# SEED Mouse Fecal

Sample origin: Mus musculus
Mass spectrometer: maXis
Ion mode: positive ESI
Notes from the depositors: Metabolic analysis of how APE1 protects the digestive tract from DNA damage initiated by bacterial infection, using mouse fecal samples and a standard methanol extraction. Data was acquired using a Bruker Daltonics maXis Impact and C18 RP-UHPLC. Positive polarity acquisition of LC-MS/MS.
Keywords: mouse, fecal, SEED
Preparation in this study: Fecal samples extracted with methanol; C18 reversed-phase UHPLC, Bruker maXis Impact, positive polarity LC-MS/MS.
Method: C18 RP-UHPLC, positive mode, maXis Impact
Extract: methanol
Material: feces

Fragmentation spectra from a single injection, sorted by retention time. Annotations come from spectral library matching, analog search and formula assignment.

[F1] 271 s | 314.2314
85.028 999 C4H5O2+
109.100 186
123.080 104 C8H11O+
135.115 115
144.100 278
153.125 203
209.132 456
251.178 216
255.157 117 C14H23O4+ (loss of C3H9N)
314.231 254 C17H32NO4+ (precursor)
Result: Fragments are those of a acylcarnitine. Mass fits CAR 10:1, C17H31NO4, as [M+H]+.

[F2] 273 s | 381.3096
72.080 338 C4H10N+
98.060 244 C5H8NO+
131.085 307 C10H11+
145.101 224 C11H13+
187.111 218 C13H15O+
229.194 480
257.188 362
328.263 419 C22H34NO+ (loss of 2 H2O + NH3)
346.273 815 C22H36NO2+ (loss of H2O + NH3)
363.299 999 C22H39N2O2+ (loss of H2O)
Result: Ion formula probably C22H41N2O3+.

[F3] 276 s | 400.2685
85.028 512 C4H5O2+
119.085 233 C9H11+
123.080 157 C8H11O+
137.095 230 C9H13O+
144.101 189 C7H14NO2+
175.147 334 C13H19+
185.132 322 C14H17+
203.143 399
221.153 618 C14H21O2+
400.268 999 C21H38NO6+ (precursor)
Result: Fragments are those of a acylcarnitine. Mass fits CAR 14:2;O2, C21H37NO6, as [M+H]+.

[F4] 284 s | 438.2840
85.028 538 C4H5O2+
123.043 999 C7H7O2+
124.047 85
144.101 126 C7H14NO2+
163.074 159 C10H11O2+
249.184 183 C16H25O2+
277.179 855 C17H25O3+
278.183 140
379.210 158 C21H31O6+ (loss of C3H9N)
438.283 900 C24H40NO6+ (precursor)
Result: Lipid: CAR 17:4;O2 (C24H39NO6, [M+H]+).

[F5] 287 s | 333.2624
81.069 673 C6H9+
93.070 434 C7H9+
95.085 999 C7H11+
107.085 488 C8H11+
109.100 897 C8H13+
121.100 827 C9H13+
135.117 545 C10H15+
161.132 385 C12H17+
261.221 540 C18H29O+ (loss of H8O4)
279.230 850 C18H31O2+ (loss of 3 H2O)
Result: Likely formula C18H36O5 ([M+H]+, ion C18H37O5+). Likely class: Fatty Acyls.

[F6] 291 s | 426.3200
147.116 240 C11H15+
159.116 175 C12H15+
161.131 198 C12H17+
207.137 177
247.168 341
261.184 349
355.260 999 C24H35O2+ (loss of H9NO3)
356.267 309
373.273 782 C24H37O3+ (loss of 2 H2O + NH3)
374.274 212
Result: Level 3: C24H40O5 | [M+NH4]+ | cholic acid or isomer | CC(CCC(=O)O)C1CCC2C3C(O)CC4CC(O)CCC4(C)C3CC(O)C12C. Class: Lipids and lipid-like molecules / Steroids and steroid derivatives.

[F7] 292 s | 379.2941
72.080 107 C4H10N+
95.085 136 C7H11+
109.100 108 C8H13+
245.189 123 C17H25O+
255.174 92
263.202 92
344.257 274 C22H34NO2+ (loss of H2O + NH3)
361.284 200 C22H37N2O2+ (loss of H2O)
362.268 341 C22H36NO3+ (loss of NH3)
379.294 999 C22H39N2O3+ (precursor)
Result: The ion is C22H39N2O3+.

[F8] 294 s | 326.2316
86.096 999 C5H12N+
93.070 377 C7H9+
107.085 284 C8H11+
132.101 678 C6H14NO2+
133.100 643 C10H13+
135.116 390 C10H15+
149.132 346 C11H17+
151.111 254 C10H15O+
159.116 263 C12H15+
177.126 291 C12H17O+
Result: The ion is C18H32NO4+.
Structure candidates for C18H31NO4 [M+H]+, most likely first: N-<9,10-dihydrojasmonoyl>-(S)-isoleucine, CCCCCC1C(=O)CCC1CC(=O)NC(C(=O)O)C(C)CC (0.21) | something else (0.79)

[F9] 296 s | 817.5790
159.116 47 C12H15+
319.241 25
337.252 106 C24H33O+
338.255 28
355.262 999 C24H35O2+
356.265 264
357.268 32
373.272 631 C24H37O3+
374.276 167
391.283 35
Result: The ion is C48H81O10+. Likely class: Steroids and steroid derivatives.
Structure candidates for C24H40O5 [2M+H]+, most likely first: cholic acid, CC(CCC(=O)O)C1CCC2C3C(O)CC4CC(O)CCC4(C)C3CC(O)C12C (0.30) | something else (0.70)

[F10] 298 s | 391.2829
133.100 246 C10H13+
135.116 265 C10H15+
145.101 223 C11H13+
147.116 363 C11H15+
159.116 642 C12H15+
161.132 355 C12H17+
173.132 266 C13H17+
337.251 387 C24H33O+ (loss of 3 H2O)
355.262 999 C24H35O2+ (loss of 2 H2O)
356.265 244
Result: Likely formula C24H38O4 ([M+H]+, ion C24H39O4+). Likely class: Steroids and steroid derivatives.
Structure candidates, most likely first: CC(CCC(=O)O)C1CCC2C3CC(=O)C4CC(O)CCC4(C)C3CCC12C as [M+H]+ (0.16) | 3beta,7beta-Dihydroxychol-5-en-24-oic Acid, CC(CCC(=O)O)C1CCC2C3C(O)C=C4CC(O)CCC4(C)C3CCC12C as [M+H]+ (0.06) | Muricholic acid, CC(CCC(=O)O)C1CCC2C3C(O)C(O)C4CC(O)CCC4(C)C3CCC12C as [M+H-H2O]+ (0.04) | 12alpha-hydroxy-3-oxo-5beta-cholan-24-oate, CC(CCC(=O)O)C1CCC2C3CCC4CC(=O)CCC4(C)C3CC(O)C12C as [M+H]+ (0.04) | something else (0.70)

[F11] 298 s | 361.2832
147.080 653 C10H11O+
151.074 324 C9H11O2+
161.096 329 C11H13O+
163.074 536 C10H11O2+
175.074 467 C11H11O2+
175.111 438 C12H15O+
245.188 365 C17H25O+
273.184 351 C18H25O2+ (loss of C4H12N2)
344.256 999 C22H34NO2+ (loss of NH3)
361.282 542 C22H37N2O2+ (precursor)
Result: The ion is C22H37N2O2+.

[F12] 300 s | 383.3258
72.081 145 C4H10N+
95.085 71 C7H11+
121.101 44 C9H13+
133.100 53 C10H13+
161.131 46 C12H17+
330.278 53 C22H36NO+ (loss of 2 H2O + NH3)
348.288 999 C22H38NO2+ (loss of H2O + NH3)
349.291 220
365.315 447 C22H41N2O2+ (loss of H2O)
366.318 94
Result: Likely formula C22H42N2O3 ([M+H]+, ion C22H43N2O3+).

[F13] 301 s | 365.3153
72.080 117
95.086 181 C7H11+
109.100 142 C8H13+
119.085 150 C9H11+
121.099 157
167.068 116
330.277 130
348.287 999 C22H38NO2+ (loss of NH3)
349.290 254
365.316 462 C22H41N2O2+ (precursor)
Result: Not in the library, but it fragments like FA 18:3 amide of putrescine offset by +15.9949 = +O. That gives C22H40N2O2 ([M+H]+). The formula is firmer than the structure. May be an in-source fragment of F12.

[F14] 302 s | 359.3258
72.080 63 C4H10N+
95.085 37
109.101 42 C8H13+
306.279 82
307.285 30
324.289 999 C20H38NO2+ (loss of H2O + NH3)
325.292 189
341.316 433 C20H41N2O2+ (loss of H2O)
342.315 98
359.328 54 C20H43N2O3+ (precursor)
Result: Likely formula C20H42N2O3 ([M+H]+, ion C20H43N2O3+).
Structure candidates for C20H42N2O3 [M+H]+, most likely first: NCCCCNC(=O)CCCCCCCCC(O)CCCCCCO (in silico) (0.09) | NCCCCNC(=O)CCCCCCCC(O)CCCCCCCO (in silico) (0.07) | something else (0.84)

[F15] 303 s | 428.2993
85.028 457 C4H5O2+
121.101 201 C9H13+
133.100 119 C10H13+
137.095 131 C9H13O+
144.101 132 C7H14NO2+
147.116 136 C11H15+
213.163 132 C16H21+
231.174 101 C16H23O+
249.184 376 C16H25O2+
428.298 999 C23H42NO6+ (precursor)
Result: Fragments are those of a acylcarnitine. Mass fits CAR 16:2;O2, C23H41NO6, as [M+H]+.

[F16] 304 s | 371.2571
119.085 688 C9H11+
133.100 895 C10H13+
145.100 609 C11H13+
147.115 872
159.116 999 C12H15+
211.146 614 C16H19+
229.158 954 C16H21O+
261.183 688 C17H25O2+
353.246 900 C24H33O2+ (loss of H2O)
371.257 675 C24H35O3+ (precursor)
Result: The ion is C24H35O3+.

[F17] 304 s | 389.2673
135.116 302 C10H15+
145.100 298 C11H13+
147.116 342 C11H15+
159.116 709 C12H15+
199.147 393 C15H19+
335.235 466 C24H31O+ (loss of 3 H2O)
353.246 999 C24H33O2+ (loss of 2 H2O)
354.249 301
355.260 610
371.256 672 C24H35O3+ (loss of H2O)
Result: The ion is C24H37O4+. Likely class: Steroids and steroid derivatives.

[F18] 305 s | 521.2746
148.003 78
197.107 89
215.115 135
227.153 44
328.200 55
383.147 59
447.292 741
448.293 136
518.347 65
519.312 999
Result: No annotation.

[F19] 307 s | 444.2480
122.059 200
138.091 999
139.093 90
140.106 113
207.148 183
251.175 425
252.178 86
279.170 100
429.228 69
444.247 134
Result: No confident match or formula.

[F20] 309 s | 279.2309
67.055 275 C5H7+
79.054 165 C6H7+
81.070 783 C6H9+
93.069 255 C7H9+
95.085 999 C7H11+
107.085 191 C8H11+
109.100 317 C8H13+
121.101 144 C9H13+
133.102 162
135.115 185
Result: The ion is C18H31O2+. Likely class: Fatty Acyls.

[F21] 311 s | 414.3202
85.028 599 C4H5O2+
107.084 195
109.101 145 C8H13+
121.101 124 C9H13+
144.102 186
146.096 133 C10H12N+
147.115 143 C11H15+
157.099 131 C12H13+
303.228 119
414.320 999 C23H44NO5+ (precursor)
Result: Fragments are those of a acylcarnitine. Mass fits CAR 16:1;O, C23H43NO5, as [M+H]+.

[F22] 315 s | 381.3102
135.080 210 C9H11O+
151.075 549 C9H11O2+
163.074 574 C10H11O2+
247.205 183 C17H27O+
275.199 435
292.226 316 C18H30NO2+ (loss of C4H11NO)
346.273 999 C22H36NO2+ (loss of H2O + NH3)
347.276 235
350.305 260
363.299 790 C22H39N2O2+ (loss of H2O)
Result: Ion formula probably C22H41N2O3+.

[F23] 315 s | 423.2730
95.085 361 C7H11+
130.064 679
145.100 411 C11H13+
159.115 410 C12H15+
323.236 385 C23H31O+
341.246 709 C23H33O2+ (loss of CH6O4)
342.249 386
351.232 541 C24H31O2+ (loss of H8O4)
405.262 999 C24H37O5+ (loss of H2O)
406.264 390
Result: Likely formula C24H38O6 ([M+H]+, ion C24H39O6+).

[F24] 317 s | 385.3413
72.081 95 C4H10N+
95.086 103 C7H11+
121.100 104 C9H13+
135.116 103 C10H15+
159.116 83 C12H15+
350.304 999 C22H40NO2+ (loss of H2O + NH3)
351.308 224
353.247 93
367.330 503 C22H43N2O2+ (loss of H2O)
368.329 136
Result: Ion formula probably C22H45N2O3+.

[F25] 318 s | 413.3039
145.099 188
147.115 174 C11H15+
157.100 138 C12H13+
159.116 310 C12H15+
240.104 138
253.195 122 C19H25+
301.216 120 C20H29O2+
370.240 299
395.294 547 C27H39O2+ (loss of H2O)
413.303 999 C27H41O3+ (precursor)
Result: The ion is C27H41O3+. Likely class: Steroids and steroid derivatives.
Structure candidates, most likely first: Calcipotriol, C=C1C(=CC=C2CCCC3(C)C2CCC3C(C)C=CC(O)C2CC2)CC(O)CC1O as [M+H]+ (0.16) | 7beta,12alpha-Dihydroxy-3-oxo-5beta-cholestan-26-oic acid, CC(CCCC(C)C1CCC2C3C(O)CC4CC(=O)CCC4(C)C3CC(O)C12C)C(=O)O as [M+H-2H2O]+ (0.11) | C=CCOC(=O)CCC(C)C1CCC2C3C(O)CC4CC(O)CCC4(C)C3CC(O)C12C as [M+H-2H2O]+ (0.03) | something else (0.70)

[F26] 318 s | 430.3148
85.028 676 C4H5O2+
269.209 158 C16H29O3+
287.220 321 C16H31O4+
325.236 155 C19H33O4+
355.262 329
356.265 515
357.268 202
374.276 232
411.218 160
430.314 999 C23H44NO6+ (precursor)
Result: Lipid: CAR 16:1;O2 (C23H43NO6, [M+H]+).

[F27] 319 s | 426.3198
147.116 146 C11H15+
159.116 109 C12H15+
161.132 139 C12H17+
213.163 117 C16H21+
247.168 165
261.183 125
355.262 999 C24H35O2+ (loss of H9NO3)
356.266 260
373.272 505 C24H37O3+ (loss of 2 H2O + NH3)
374.275 109
Result: Level 3: C24H40O5 | [M+NH4]+ | cholic acid or isomer | CC(CCC(=O)O)C1CCC2C3C(O)CC4CC(O)CCC4(C)C3CC(O)C12C. (Steroids and steroid derivatives)

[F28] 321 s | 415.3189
107.084 214 C8H11+
145.101 329 C11H13+
159.115 253 C12H15+
199.147 227 C15H19+
213.162 334 C16H21+
227.179 240 C17H23+
255.210 265 C19H27+
395.293 238
397.308 999 C27H41O2+ (loss of H2O)
398.312 249
Result: C27H46O5, seen as [M+H-2H2O]+. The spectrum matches trihydroxycholestanoic acid, CC(CCCC(C)C1CCC2C3C(O)CC4CC(O)CCC4(C)C3CC(O)C12C)C(=O)O (MSI level 2).

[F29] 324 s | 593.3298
124.075 59 C7H10NO+
180.101 999 C10H14NO2+
181.104 116
303.169 614 C17H23N2O3+
304.172 115
343.164 115 C19H23N2O4+
344.171 99
345.173 17
468.247 122 C26H34N3O5+
469.250 33
Result: Likely formula C33H44N4O6 ([M+H]+, ion C33H45N4O6+). Likely class: Tetrapyrroles and derivatives.
Structure candidates for C33H44N4O6 [M+H]+, most likely first: Urobilinogen, CCC1=C(C)C(Cc2[nH]c(Cc3[nH]c(CC4NC(=O)C(C)=C4CC)c(C)c3CCC(=O)O)c(CCC(=O)O)c2C)NC1=O (0.47) | CCC1=C(C)C(Cc2[nH]c(Cc3[nH]c(CC4NC(=O)C(CC)=C4C)c(C)c3CCC(=O)O)c(CCC(=O)O)c2C)NC1=O (0.14) | something else (0.39)

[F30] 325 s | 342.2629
85.028 999 C4H5O2+
86.030 56
107.086 35
121.100 90 C9H13+
144.101 152 C7H14NO2+
145.102 36
163.147 97 C12H19+
181.159 46
283.190 115 C16H27O4+ (loss of C3H9N)
342.263 306 C19H36NO4+ (precursor)
Result: acylcarnitine; CAR 12:1; C19H35NO4; [M+H]+.

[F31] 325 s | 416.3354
85.028 772 C4H5O2+
121.101 68 C9H13+
144.101 130 C7H14NO2+
147.116 91 C11H15+
213.164 86
266.282 179 C18H36N+
339.251 141 C20H35O4+ (loss of C3H11NO)
397.310 128
398.310 66
416.335 999 C23H46NO5+ (precursor)
Result: Lipid: CAR 16:0;O (C23H45NO5, [M+H]+).

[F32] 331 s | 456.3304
85.028 420 C4H5O2+
121.100 149 C9H13+
135.116 143 C10H15+
144.101 118 C7H14NO2+
149.132 68 C11H17+
259.205 63
277.215 287 C18H29O2+
361.236 70 C22H33O4+ (loss of C3H13NO2)
379.247 100 C22H35O5+ (loss of C3H11NO)
456.330 999 C25H46NO6+ (precursor)
Result: [M+H]+ of CAR 18:2;O2, C25H45NO6 (rule-based lipid annotation).

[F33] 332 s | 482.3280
75.027 372 C3H7S+
151.074 693 C9H11O2+
159.117 299
162.113 317
209.133 301
319.241 444 C24H31+
337.250 843 C24H33O+
428.295 999 C27H42NOS+ (loss of 3 H2O)
429.299 479
440.176 259
Result: Likely formula C27H47NO4S ([M+H]+, ion C27H48NO4S+). Likely class: Steroids and steroid derivatives.
Structure candidates for C27H47NO4S [M+H]+, most likely first: CSCCNC(=O)CCC(C)C1CCC2C3C(O)CC4CC(O)CCC4(C)C3CC(O)C12C (0.52) | CSCCNC(=O)CCC(C)C1CCC2C3C(O)C(O)C4CC(O)CCC4(C)C3CCC12C (0.09) | something else (0.39)

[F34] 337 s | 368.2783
81.069 81 C6H9+
85.028 999 C4H5O2+
95.086 67
119.084 72 C9H11+
123.080 60 C8H11O+
133.102 78
144.100 149 C7H14NO2+
147.116 62 C11H15+
189.163 111 C14H21+
368.277 495 C21H38NO4+ (precursor)
Result: The ion is C21H38NO4+. Likely class: Fatty Acyls.

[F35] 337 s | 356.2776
85.028 999 C4H5O2+
107.085 354 C8H11+
133.100 239 C10H13+
135.116 171 C10H15+
145.099 162
161.131 159 C12H17+
173.130 175
297.204 238 C17H29O4+ (loss of C3H9N)
309.256 192
356.278 781 C20H38NO4+ (precursor)
Result: Lipid: CAR 13:1 (C20H37NO4, [M+H]+).

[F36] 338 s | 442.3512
81.070 26 C6H9+
83.085 28 C6H11+
85.028 592 C4H5O2+
86.031 28
95.085 47 C7H11+
97.101 29 C7H13+
109.101 33 C8H13+
144.101 122 C7H14NO2+
263.235 30 C18H31O+
442.351 999 C25H48NO5+ (precursor)
Result: Lipid: CAR 18:1;O (C25H47NO5, [M+H]+).

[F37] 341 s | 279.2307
79.054 389 C6H7+
81.071 437
91.053 331 C7H7+
93.069 473 C7H9+
95.085 999 C7H11+
107.086 370 C8H11+
109.101 417 C8H13+
121.100 286 C9H13+
135.116 343 C10H15+
145.100 221 C11H13+
Result: The ion is C18H31O2+. Likely class: Fatty Acyls.

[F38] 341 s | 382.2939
69.070 143 C5H9+
85.028 947 C4H5O2+
109.100 363 C8H13+
123.115 260 C9H15+
135.115 98 C10H15+
144.100 264
147.115 130
153.127 129 C10H17O+
203.180 111
382.292 999 C22H40NO4+ (precursor)
Result: The ion is C22H40NO4+.
